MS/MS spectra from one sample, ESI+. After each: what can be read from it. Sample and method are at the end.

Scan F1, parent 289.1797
55.055  1
64.007  1
67.055  1
69.071  2
81.070  2 C6H9+
83.086  1
93.070  1
95.086  1
105.070  1
107.085  1
108.916  1
117.070  2
119.086  1
121.101  1
131.085  1
137.060  2 C8H9O2+
143.085  1
147.116  1
155.085  1
159.081  1
173.096  1
179.070  1
183.080  1
187.075  4
200.084  1
201.090  2 C13H13O2+
202.098  1
212.936  1
215.107  2
241.122  6 C16H17O2+
255.137  1
256.146  24 C17H20O2+•
257.149  1
271.169  47 C18H23O2+
272.172  2
289.180  100 C18H25O3+ (precursor)
Result: C18H25O3+; most likely C18H24O3 as [M+H]+. No structure assigned. Collision energy 27.5.

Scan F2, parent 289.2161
55.055  18 C4H7+
67.055  29 C5H7+
69.071  16 C5H9+
79.055  28 C6H7+
81.071  31 C6H9+
83.086  11 C6H11+
85.065  4 C5H9O+
91.055  83 C7H7+
93.070  24 C7H9+
95.049  6 C6H7O+
95.086  20 C7H11+
105.070  74 C8H9+
107.086  17 C8H11+
109.101  7 C8H13+
117.070  14 C9H9+
119.086  66 C9H11+
121.101  11 C9H13+
129.070  5 C10H9+
131.086  30 C10H11+
133.101  52 C10H13+
135.080  4 C9H11O+
135.117  5 C10H15+
143.085  6 C11H11+
145.101  22 C11H13+
147.117  32 C11H15+
157.101  8 C12H13+
159.117  17 C12H15+
161.132  15 C12H17+
163.111  5 C11H15O+
169.101  5
171.117  5 C13H15+
173.132  9 C13H17+
175.148  4 C13H19+
239.179  9 C18H23+
257.190  17 C18H25O+
289.216  100 C19H29O2+ (precursor)
Result: Ion formula C19H29O2+; adduct and structure open. Collision energy 27.5.

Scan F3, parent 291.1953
55.019  14 C3H3O+
55.055  29 C4H7+
67.055  61 C5H7+
69.071  23 C5H9+
79.055  62 C6H7+
81.034  13 C5H5O+
81.071  71 C6H9+
83.050  10 C5H7O+
83.086  11 C6H11+
91.055  53 C7H7+
93.070  56 C7H9+
95.050  24 C6H7O+
95.086  35 C7H11+
105.070  42 C8H9+
107.050  23 C7H7O+
107.086  31 C8H11+
109.065  16 C7H9O+
109.101  24 C8H13+
117.070  19 C9H9+
119.086  24 C9H11+
121.065  24 C8H9O+
121.101  16 C9H13+
129.070  10 C10H9+
131.086  29 C10H11+
133.065  15 C9H9O+
133.101  31 C10H13+
135.080  22 C9H11O+
135.117  12 C10H15+
145.101  19 C11H13+
147.080  14 C10H11O+
149.096  25 C10H13O+
161.096  15 C11H13O+
245.190  15 C17H25O+
263.200  12 C17H27O2+
273.184  53 C18H25O2+
291.195  100 C18H27O3+ (precursor)
Result: Ion formula C18H27O3+; adduct and structure open. Collision energy 27.5.

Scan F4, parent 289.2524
55.055  18 C4H7+
57.071  26 C4H9+
67.055  32 C5H7+
69.071  57 C5H9+
79.055  16 C6H7+
81.071  100 C6H9+
83.086  16 C6H11+
91.055  14 C7H7+
93.070  67 C7H9+
95.086  80 C7H11+
105.070  36 C8H9+
107.086  58 C8H11+
109.101  95 C8H13+
119.086  34 C9H11+
121.101  39 C9H13+
123.117  76 C9H15+
133.101  21 C10H13+
135.117  16 C10H15+
137.133  9 C10H17+
145.101  14 C11H13+
147.117  29 C11H15+
149.132  100 C11H17+
151.112  11 C10H15O+
156.138  10
159.117  9 C12H15+
161.133  24 C12H17+
163.148  28 C12H19+
165.128  19 C11H17O+
175.148  22 C13H19+
177.164  11 C13H21+
189.164  9 C14H21+
201.164  9 C15H21+
215.180  11 C16H23+
271.170  9
271.242  58 C20H31+
289.253  95 C20H33O+ (precursor)
Result: Ion formula C20H33O+; adduct and structure open. Collision energy 27.5.

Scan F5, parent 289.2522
55.055  19 C4H7+
67.055  23 C5H7+
69.071  36 C5H9+
79.055  25 C6H7+
81.070  100 C6H9+
83.086  9 C6H11+
85.065  13 C5H9O+
91.055  23 C7H7+
93.070  33 C7H9+
95.086  58 C7H11+
105.070  41 C8H9+
107.086  38 C8H11+
109.101  30 C8H13+
111.081  6 C7H11O+
117.070  8 C9H9+
119.086  40 C9H11+
121.101  28 C9H13+
123.117  21 C9H15+
131.086  15 C10H11+
133.101  26 C10H13+
135.117  15 C10H15+
137.133  7 C10H17+
145.101  18 C11H13+
147.117  23 C11H15+
149.133  19 C11H17+
159.117  15 C12H15+
161.132  18 C12H17+
163.148  13 C12H19+
173.133  12 C13H17+
175.148  13 C13H19+
189.164  10 C14H21+
203.180  9 C15H23+
215.179  7 C16H23+
245.227  14 C18H29+
271.242  14 C20H31+
289.252  50 C20H33O+ (precursor)
Result: Ion formula C20H33O+; adduct and structure open. Likely class: Prenol lipids. Collision energy 27.5.

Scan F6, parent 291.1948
55.019  17 C3H3O+
55.055  51 C4H7+
67.055  41 C5H7+
69.071  12 C5H9+
79.055  73 C6H7+
81.071  68 C6H9+
83.050  10 C5H7O+
83.086  20 C6H11+
91.055  75 C7H7+
93.070  32 C7H9+
95.050  19 C6H7O+
95.086  16 C7H11+
97.102  31 C7H13+
105.070  37 C8H9+
107.050  16 C7H7O+
107.086  29 C8H11+
109.102  9 C8H13+
117.070  34 C9H9+
119.086  94 C9H11+
121.065  16 C8H9O+
121.101  9 C9H13+
125.096  28 C8H13O+
129.070  11 C10H9+
131.086  30 C10H11+
135.080  20 C9H11O+
143.085  18 C11H11+
145.101  34 C11H13+
147.080  55 C10H11O+
157.101  9 C12H13+
159.116  10 C12H15+
161.096  10 C11H13O+
189.112  15
249.148  8
255.175  12 C18H23O+
273.185  100 C18H25O2+
291.195  60 C18H27O3+ (precursor)
Result: Level 3: related to FA 18:4;O, with -H2 (-2.0157 Da). Ion C18H27O3+, neutral C18H26O3. Probably two fewer hydrogens (one more ring or double bond); the site is not known. The link is tentative. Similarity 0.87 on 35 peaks. Collision energy 27.5.

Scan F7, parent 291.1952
55.055  8
67.055  7 C5H7+
69.071  10 C5H9+
81.070  9 C6H9+
83.086  6
91.055  9 C7H7+
93.070  7 C7H9+
95.086  13 C7H11+
105.070  12 C8H9+
107.086  11 C8H11+
109.102  19 C8H13+
117.070  9 C9H9+
119.086  39 C9H11+
121.065  5 C8H9O+
121.101  5 C9H13+
131.086  18 C10H11+
133.101  20 C10H13+
143.085  19 C11H11+
145.101  19 C11H13+
147.117  9 C11H15+
157.101  27 C12H13+
159.116  8 C12H15+
161.096  87 C11H13O+
163.076  20
171.117  15 C13H15+
173.132  11 C13H17+
175.112  10 C12H15O+
187.148  72 C14H19+
189.163  12 C14H21+
213.164  36 C16H21+
215.143  8 C15H19O+
227.178  11
231.174  100 C16H23O+
233.153  11 C15H21O2+
273.185  78 C18H25O2+
291.195  30 C18H27O3+ (precursor)
Result: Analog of parthenolide (C=C1C(=O)OC2C1CCC(C)=CCCC1(C)OC21); mass difference +42.0470, +C3H6. That gives C18H26O3 ([M+H]+). Treat the relationship as a lead only. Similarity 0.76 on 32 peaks. Collision energy 27.5.

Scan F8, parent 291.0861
65.039  17 C5H5+
67.055  10 C5H7+
81.034  23 C5H5O+
93.034  21 C6H5O+
97.029  14 C5H5O2+
109.029  9 C6H5O2+
115.054  7 C9H7+
119.049  6 C8H7O+
124.052  8
125.060  9 C7H9O2+
128.062  20 C10H8+•
129.070  75 C10H9+
139.054  13 C11H7+
141.070  23 C11H9+
147.044  25 C9H7O2+
151.039  14 C8H7O3+
157.065  80 C11H9O+
167.049  22 C12H7O+
169.065  22 C12H9O+
174.067  9
184.052  7
185.060  22 C12H9O2+
187.075  15 C12H11O2+
188.083  18 C12H12O2+•
189.091  60 C12H13O2+
195.043  7 C13H7O2+
199.075  42 C13H11O2+
212.046  5
213.054  9 C13H9O3+
214.062  5
215.070  8 C13H11O3+
217.086  53 C13H13O3+
227.070  41 C14H11O3+
245.081  100 C14H13O4+
273.075  12 C15H13O5+
291.086  99 C15H15O6+ (precursor)
Result: C15H15O6+; most likely C15H14O6 as [M+H]+. No structure assigned. Collision energy 27.5.
